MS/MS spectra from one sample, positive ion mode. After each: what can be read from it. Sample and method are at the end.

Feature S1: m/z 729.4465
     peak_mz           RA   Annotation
    134.9818          100  CH5NaO4P+
    617.4541           87
    729.4452           23  precursor
     93.0699            9      C7H9+
    595.4716            9
    107.0861            7     C8H11+
    121.1013            7     C9H13+
    199.0234            6
    379.2415            6
    451.2185            6
    642.3229            6
     81.0701            6      C6H9+
    297.9914            5
     91.0545            5      C7H7+
    103.9103            5
Assignment: [M+Na]+ of C40H67O8P: CCC=CCC=CCC=CCCCCCCCC(=O)OCC(COP(=O)(O)OC)OC(=O)CCCCCCCC=CCC=CCC=CCC, or an isomer much like it. Likely class: Glycerophospholipids. (p = 0.96). RT = 7.6 min.
Candidates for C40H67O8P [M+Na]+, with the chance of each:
- 0.38 CCC=CCC=CCC=CCCCCCCCC(=O)OCC(COP(=O)(O)OC)OC(=O)CCCCCCCC=CCC=CCC=CCC
- 0.07 CCC=CCC=CCC=CCC=CCCCCCCC(=O)OC(COC(=O)CCCCCCCC=CCC=CCCC)COP(=O)(O)OC
- 0.55 none of these

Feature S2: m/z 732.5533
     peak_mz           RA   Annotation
    603.5372          100  C39H71O4+
     95.0856           54     C7H11+
    575.5048           44  C37H67O4+
    184.0733           38 C5H15NO4P+
     81.0701           36      C6H9+
    169.0257           13  C4H10O5P+
    109.1011           11     C8H13+
     83.0859           11     C6H11+
    121.1013            8     C9H13+
    137.1321            8    C10H17+
    458.9243            7
     91.0543            7      C7H7+
    135.1170            7    C10H15+
    398.7527            7
    278.8582            7
    471.9753            6
    327.7774            6
    513.8214            6
    117.0699            6      C9H9+
     76.9643            5
    112.9995            5    CH6O4P+
Assignment: The ion is C40H79NO8P+. Likely class: Glycerophospholipids. (p = 0.98). RT = 6.0 min

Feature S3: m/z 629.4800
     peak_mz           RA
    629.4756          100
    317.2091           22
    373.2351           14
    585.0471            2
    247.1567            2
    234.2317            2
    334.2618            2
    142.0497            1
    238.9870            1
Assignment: Unassigned. RT = 6.6 min

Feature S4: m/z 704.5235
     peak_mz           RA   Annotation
    575.5031          100  C37H67O4+
     95.0854           21     C7H11+
     81.0701           18      C6H9+
    109.1013           14     C8H13+
     83.0857            9     C6H11+
    169.0264            8  C4H10O5P+
     85.1012            5     C6H13+
    123.1165            4     C9H15+
    239.2383            4
     79.0543            3
Assignment: The ion is C38H75NO8P+. Likely class: Glycerophospholipids. (p = 1.00). RT = 6.1 min

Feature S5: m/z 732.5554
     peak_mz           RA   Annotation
    603.5322          100  C39H71O4+
    184.0736           56 C5H15NO4P+
     95.0855           34     C7H11+
    575.5021           33  C37H67O4+
     81.0700           28      C6H9+
    552.4967           24 C34H66NO4+
     85.1010           15     C6H13+
    109.1012           12     C8H13+
    169.0262           10  C4H10O5P+
     83.0858            9     C6H11+
    262.2551            9
    268.7962            8
     97.1013            8     C7H13+
    119.0858            7     C9H11+
     93.0702            7      C7H9+
    585.3907            7
    111.1170            7     C8H15+
    113.0268            6
     84.1126            5
Assignment: [M+H]+ of PC 32:1, C40H78NO8P (rule-based lipid annotation). RT = 6.1 min

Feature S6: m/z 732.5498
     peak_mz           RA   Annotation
    603.5322          100  C39H71O4+
    184.0731           51 C5H15NO4P+
    575.5035           48  C37H67O4+
     95.0858           38     C7H11+
     81.0701           29      C6H9+
    109.1015           21     C8H13+
     83.0859           10     C6H11+
     93.0704            8      C7H9+
     85.1013            7     C6H13+
    169.0265            7  C4H10O5P+
     97.1013            7     C7H13+
    123.1175            7     C9H15+
    681.6983            6
    277.9420            6
    147.1169            5    C11H15+
    119.9184            5
     94.8783            5
Assignment: The ion is C40H79NO8P+. Likely class: Glycerophospholipids. (p = 0.98). RT = 6.0 min

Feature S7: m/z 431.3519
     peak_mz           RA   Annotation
    167.0704          100   C9H11O3+
    431.3499           23  precursor
    151.0755           22   C9H11O2+
    207.1016           17  C12H15O3+
    193.0863           13  C11H13O3+
    165.0911            7  C10H13O2+
    217.1226            6  C14H17O2+
     81.0700            6      C6H9+
    177.0905            5  C11H13O2+
    165.0551            4    C9H9O3+
    189.0902            4  C12H13O2+
    203.1069            4  C13H15O2+
     95.0854            4     C7H11+
    221.1174            4  C13H17O3+
    265.9922            3
    179.0703            3
Assignment: The ion is C28H47O3+. (p = 0.99). RT = 6.3 min

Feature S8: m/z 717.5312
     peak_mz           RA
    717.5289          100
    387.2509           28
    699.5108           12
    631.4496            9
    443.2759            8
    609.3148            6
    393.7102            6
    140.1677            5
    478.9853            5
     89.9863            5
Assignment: Not annotated. RT = 6.6 min

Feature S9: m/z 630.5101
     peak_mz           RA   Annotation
    595.4712          100 C39H63O4+ (H2O + NH3 lost)
     95.0856           97     C7H11+
    335.2574           90  C21H35O3+
     81.0700           88      C6H9+
     93.0700           83      C7H9+
    121.1013           67     C9H13+
     79.0545           50      C6H7+
    107.0854           50     C8H11+
    135.1168           48    C10H15+
    119.0856           47     C9H11+
    261.2216           41   C18H29O+
     91.0543           37      C7H7+
    133.1010           36    C10H13+
    109.1014           35     C8H13+
    147.1167           32    C11H15+
    149.1323           30    C11H17+
    131.0854           29    C10H11+
    161.1322           27    C12H17+
    159.1174           12    C12H15+
    173.1329           12    C13H17+
    145.1014           11    C11H13+
    123.1168           11     C9H15+
    337.2740           10  C21H37O3+
    105.0698            9      C8H9+
    185.1324            9    C14H17+
     83.0854            8     C6H11+
    259.2060            7   C18H27O+
    137.0971            7    C9H13O+
Assignment: Head-group and chain ions give diacylglycerol: DG 18:3_18:3, C39H64O5, [M+NH4]+. RT = 6.5 min

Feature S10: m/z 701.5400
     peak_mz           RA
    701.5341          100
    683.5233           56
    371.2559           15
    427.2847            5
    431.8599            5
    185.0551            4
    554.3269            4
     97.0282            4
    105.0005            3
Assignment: No annotation. RT = 6.9 min

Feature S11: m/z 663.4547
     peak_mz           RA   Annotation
    495.2659          100 C30H40O4P+
    439.2036           61 C26H32O4P+
    551.3297           55 C34H48O4P+
    383.1413           40 C22H24O4P+
    607.3900           29 C38H56O4P+ (C4H8 lost)
    327.0774           25
Assignment: Tris(2,4-di-tert-butylphenyl)phosphate, C42H63O4P, [M+H]+, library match (level 2). SMILES CC(C)(C)c1ccc(OP(=O)(Oc2ccc(C(C)(C)C)cc2C(C)(C)C)Oc2ccc(C(C)(C)C)cc2C(C)(C)C)c(C(C)(C)C)c1 A positional isomer or stereoisomer could give the same spectrum. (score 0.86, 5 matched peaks). RT = 7.5 min

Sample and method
Organism: Cucumis melo
Acquired on: Q Exactive
Preparation in this study: Melon root extracts analysed by LC-MS/MS on a Q Exactive; root sections start, middle and end sampled 5 days after bacterization.
Study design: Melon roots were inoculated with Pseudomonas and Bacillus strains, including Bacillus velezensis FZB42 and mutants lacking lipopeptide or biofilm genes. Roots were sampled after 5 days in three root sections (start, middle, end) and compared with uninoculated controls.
Time: 5 days
Material: root, start section
Dataset: bacterized roots
Keywords: Bacterized melon roots
